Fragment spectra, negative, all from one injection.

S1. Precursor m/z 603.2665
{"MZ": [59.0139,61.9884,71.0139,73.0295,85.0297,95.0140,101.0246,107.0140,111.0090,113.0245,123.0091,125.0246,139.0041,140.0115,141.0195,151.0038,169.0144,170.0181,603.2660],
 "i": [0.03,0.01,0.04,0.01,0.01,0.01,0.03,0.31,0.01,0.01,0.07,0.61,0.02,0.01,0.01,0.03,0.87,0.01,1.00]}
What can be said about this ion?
Ion formula C28H43O14-; adduct and structure open. Estimated probability 0.96. Collision energy 27.5.

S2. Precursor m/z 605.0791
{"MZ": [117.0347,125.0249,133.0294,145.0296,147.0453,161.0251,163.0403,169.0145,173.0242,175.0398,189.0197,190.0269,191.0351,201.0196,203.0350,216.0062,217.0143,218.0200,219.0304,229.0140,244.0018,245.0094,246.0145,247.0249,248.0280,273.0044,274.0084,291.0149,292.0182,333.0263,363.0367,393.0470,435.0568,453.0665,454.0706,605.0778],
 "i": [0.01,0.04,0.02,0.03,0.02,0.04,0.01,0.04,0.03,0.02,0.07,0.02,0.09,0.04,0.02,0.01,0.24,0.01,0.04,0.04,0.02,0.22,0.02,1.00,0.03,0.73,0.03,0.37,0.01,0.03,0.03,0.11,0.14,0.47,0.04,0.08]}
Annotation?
Ion C26H21O17-, likely [M-H]- of C26H22O17; structure open. Estimated probability 1.00. Collision energy 27.5.

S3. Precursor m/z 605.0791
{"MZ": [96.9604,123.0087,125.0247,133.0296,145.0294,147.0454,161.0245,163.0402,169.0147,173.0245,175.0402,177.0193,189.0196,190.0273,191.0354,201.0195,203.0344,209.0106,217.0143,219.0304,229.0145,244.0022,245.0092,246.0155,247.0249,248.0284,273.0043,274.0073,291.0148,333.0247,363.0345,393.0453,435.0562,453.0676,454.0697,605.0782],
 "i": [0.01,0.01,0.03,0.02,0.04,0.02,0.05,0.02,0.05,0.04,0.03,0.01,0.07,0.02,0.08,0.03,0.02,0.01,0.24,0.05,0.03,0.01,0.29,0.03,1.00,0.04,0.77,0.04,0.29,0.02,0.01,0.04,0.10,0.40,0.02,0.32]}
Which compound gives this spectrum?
Ion C26H21O17-, likely [M-H]- of C26H22O17; structure open. Estimated probability 1.00. Collision energy 27.5.

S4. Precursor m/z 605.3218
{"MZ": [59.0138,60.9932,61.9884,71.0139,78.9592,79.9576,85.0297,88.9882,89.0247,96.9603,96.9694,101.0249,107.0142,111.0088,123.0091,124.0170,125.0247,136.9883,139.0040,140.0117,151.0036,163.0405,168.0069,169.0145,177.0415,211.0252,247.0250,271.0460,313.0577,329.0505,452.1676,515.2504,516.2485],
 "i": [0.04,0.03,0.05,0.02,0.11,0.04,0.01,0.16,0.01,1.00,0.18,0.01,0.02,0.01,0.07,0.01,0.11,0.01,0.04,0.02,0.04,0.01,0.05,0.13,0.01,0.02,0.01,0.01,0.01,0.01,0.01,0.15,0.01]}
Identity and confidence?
No annotation. Collision energy 27.5.

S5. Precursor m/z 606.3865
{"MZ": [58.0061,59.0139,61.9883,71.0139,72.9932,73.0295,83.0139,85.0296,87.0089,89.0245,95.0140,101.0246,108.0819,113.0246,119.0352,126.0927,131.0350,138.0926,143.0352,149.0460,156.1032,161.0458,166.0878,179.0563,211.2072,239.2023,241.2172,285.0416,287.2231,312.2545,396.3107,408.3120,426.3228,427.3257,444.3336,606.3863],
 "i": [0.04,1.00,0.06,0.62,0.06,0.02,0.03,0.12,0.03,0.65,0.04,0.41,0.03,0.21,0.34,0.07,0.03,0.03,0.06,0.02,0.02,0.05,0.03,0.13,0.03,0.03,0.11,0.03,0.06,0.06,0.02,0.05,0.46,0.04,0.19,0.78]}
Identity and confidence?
Ion C30H56NO11-, likely [M-H]- of C30H57NO11; structure open. Estimated probability 0.96. Collision energy 27.5.

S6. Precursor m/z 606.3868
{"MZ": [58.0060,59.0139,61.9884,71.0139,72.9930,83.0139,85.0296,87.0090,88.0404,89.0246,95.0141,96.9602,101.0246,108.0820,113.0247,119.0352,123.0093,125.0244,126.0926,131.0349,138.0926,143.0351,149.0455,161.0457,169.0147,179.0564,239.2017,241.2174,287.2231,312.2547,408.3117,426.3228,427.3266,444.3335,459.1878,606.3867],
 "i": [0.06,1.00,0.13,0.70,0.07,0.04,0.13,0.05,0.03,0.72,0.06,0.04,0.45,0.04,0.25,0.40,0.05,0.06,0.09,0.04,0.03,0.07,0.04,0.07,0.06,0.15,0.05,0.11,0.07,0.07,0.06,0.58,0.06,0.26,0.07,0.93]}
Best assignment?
Ion formula C30H56NO11-; adduct and structure open. Estimated probability 0.96. Collision energy 27.5.

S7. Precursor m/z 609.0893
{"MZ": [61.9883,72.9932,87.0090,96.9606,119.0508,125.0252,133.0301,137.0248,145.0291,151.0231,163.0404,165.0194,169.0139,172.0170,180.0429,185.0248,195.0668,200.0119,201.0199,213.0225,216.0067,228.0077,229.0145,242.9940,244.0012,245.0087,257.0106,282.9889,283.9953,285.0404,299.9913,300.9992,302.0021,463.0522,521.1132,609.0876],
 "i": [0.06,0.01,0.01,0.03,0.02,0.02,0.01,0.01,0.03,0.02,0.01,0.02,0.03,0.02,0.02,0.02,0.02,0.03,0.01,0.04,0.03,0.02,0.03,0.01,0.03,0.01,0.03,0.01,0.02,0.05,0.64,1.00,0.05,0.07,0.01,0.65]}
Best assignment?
Ion C29H21O15-, likely [M-H]- of C29H22O15; structure open. Estimated probability 0.99. Collision energy 27.5.
Structure candidates for C29H22O15 [M-H]-, most likely first: O=C(C=Cc1ccc(O)cc1)OCC1OC(Oc2cc3c(=O)oc4c(O)c(O)cc5c(=O)oc(c2O)c3c45)C(O)C(O)C1O (in silico), p=0.09 | O=C(C=Cc1ccc(O)cc1)OC1C(O)C(CO)OC(Oc2cc3c(=O)oc4c(O)c(O)cc5c(=O)oc(c2O)c3c45)C1O (in silico), p=0.03 | other, p=0.88

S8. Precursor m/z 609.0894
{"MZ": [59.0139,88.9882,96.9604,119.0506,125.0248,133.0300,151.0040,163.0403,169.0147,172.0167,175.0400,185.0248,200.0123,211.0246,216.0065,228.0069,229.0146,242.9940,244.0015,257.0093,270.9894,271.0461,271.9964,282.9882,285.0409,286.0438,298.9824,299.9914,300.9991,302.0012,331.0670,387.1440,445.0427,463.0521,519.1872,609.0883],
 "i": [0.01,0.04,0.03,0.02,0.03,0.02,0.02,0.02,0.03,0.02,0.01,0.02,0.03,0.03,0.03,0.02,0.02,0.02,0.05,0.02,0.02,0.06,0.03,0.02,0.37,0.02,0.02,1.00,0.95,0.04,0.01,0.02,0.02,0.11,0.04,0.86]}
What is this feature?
Assigned ions: 463.0521 C20H15O13-, 285.0409 C15H9O6-, 271.0461 C11H11O8-. Ion C29H21O15-, likely [M-H]- of C29H22O15; structure open. Likely class: Tannins. Estimated probability 1.00. Collision energy 27.5.
Structure candidates for C29H22O15 [M-H]-, most likely first: O=C(C=Cc1ccc(O)cc1)OCC1OC(Oc2cc3c(=O)oc4c(O)c(O)cc5c(=O)oc(c2O)c3c45)C(O)C(O)C1O (in silico), p=0.09 | O=C(C=Cc1ccc(O)cc1)OC1C(O)C(CO)OC(Oc2cc3c(=O)oc4c(O)c(O)cc5c(=O)oc(c2O)c3c45)C1O (in silico), p=0.03 | other, p=0.88

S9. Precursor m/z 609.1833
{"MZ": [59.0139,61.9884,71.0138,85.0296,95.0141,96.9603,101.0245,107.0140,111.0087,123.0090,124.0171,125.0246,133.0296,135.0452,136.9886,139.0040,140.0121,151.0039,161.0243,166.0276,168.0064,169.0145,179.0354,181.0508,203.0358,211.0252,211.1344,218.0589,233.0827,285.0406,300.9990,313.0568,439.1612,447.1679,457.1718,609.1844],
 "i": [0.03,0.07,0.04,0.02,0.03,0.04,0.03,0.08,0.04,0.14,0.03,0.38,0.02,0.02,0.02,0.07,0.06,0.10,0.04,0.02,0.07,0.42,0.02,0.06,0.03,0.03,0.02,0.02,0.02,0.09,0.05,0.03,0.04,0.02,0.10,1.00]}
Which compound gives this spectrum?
Best ion formula, uncertain: C28H33O15-. Estimated probability 0.78. Collision energy 27.5.

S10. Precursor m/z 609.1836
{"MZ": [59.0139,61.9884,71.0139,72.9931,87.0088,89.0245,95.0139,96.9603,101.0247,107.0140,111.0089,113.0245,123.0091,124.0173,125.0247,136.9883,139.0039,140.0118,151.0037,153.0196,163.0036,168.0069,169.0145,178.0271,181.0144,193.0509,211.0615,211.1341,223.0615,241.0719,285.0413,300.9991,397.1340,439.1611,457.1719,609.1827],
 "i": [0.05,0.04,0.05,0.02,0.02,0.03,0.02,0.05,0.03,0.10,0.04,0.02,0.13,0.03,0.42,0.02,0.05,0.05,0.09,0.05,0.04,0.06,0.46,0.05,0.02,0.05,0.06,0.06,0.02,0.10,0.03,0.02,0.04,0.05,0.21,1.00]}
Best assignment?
Fragment formulas: 457.1719 C21H29O11-, 241.0719 C11H13O6-, 169.0145 C7H5O5-, 125.0247 C6H5O3-. Ion C28H33O15-, likely [M-H]- of C28H34O15; structure open. Estimated probability 0.77. Collision energy 27.5.

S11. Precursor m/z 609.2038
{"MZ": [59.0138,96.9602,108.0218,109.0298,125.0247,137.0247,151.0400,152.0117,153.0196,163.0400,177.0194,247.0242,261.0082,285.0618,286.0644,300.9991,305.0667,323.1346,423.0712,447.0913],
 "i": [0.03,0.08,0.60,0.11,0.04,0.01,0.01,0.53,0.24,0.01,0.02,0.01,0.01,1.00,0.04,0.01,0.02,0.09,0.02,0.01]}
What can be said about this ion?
Precursor ion composition C25H37O17-; no structure assigned. Collision energy 27.5.

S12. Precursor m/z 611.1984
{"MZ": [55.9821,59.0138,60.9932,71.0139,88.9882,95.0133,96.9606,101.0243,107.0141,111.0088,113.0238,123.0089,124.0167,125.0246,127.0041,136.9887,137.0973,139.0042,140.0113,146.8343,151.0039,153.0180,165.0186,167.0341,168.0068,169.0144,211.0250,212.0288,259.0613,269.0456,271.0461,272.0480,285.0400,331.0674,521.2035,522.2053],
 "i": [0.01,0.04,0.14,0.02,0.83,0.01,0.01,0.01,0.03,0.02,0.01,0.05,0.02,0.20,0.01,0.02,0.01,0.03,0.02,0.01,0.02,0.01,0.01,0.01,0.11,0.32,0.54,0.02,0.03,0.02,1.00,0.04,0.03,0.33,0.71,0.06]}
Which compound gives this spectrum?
Ion formula C28H35O15-; adduct and structure open. Estimated probability 0.93. Collision energy 27.5.

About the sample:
Study organism: Punica granatum
MS platform: Q Exactive
Data set: Reference metabolome of Punica granatum, several tissues, redundant spectra removed
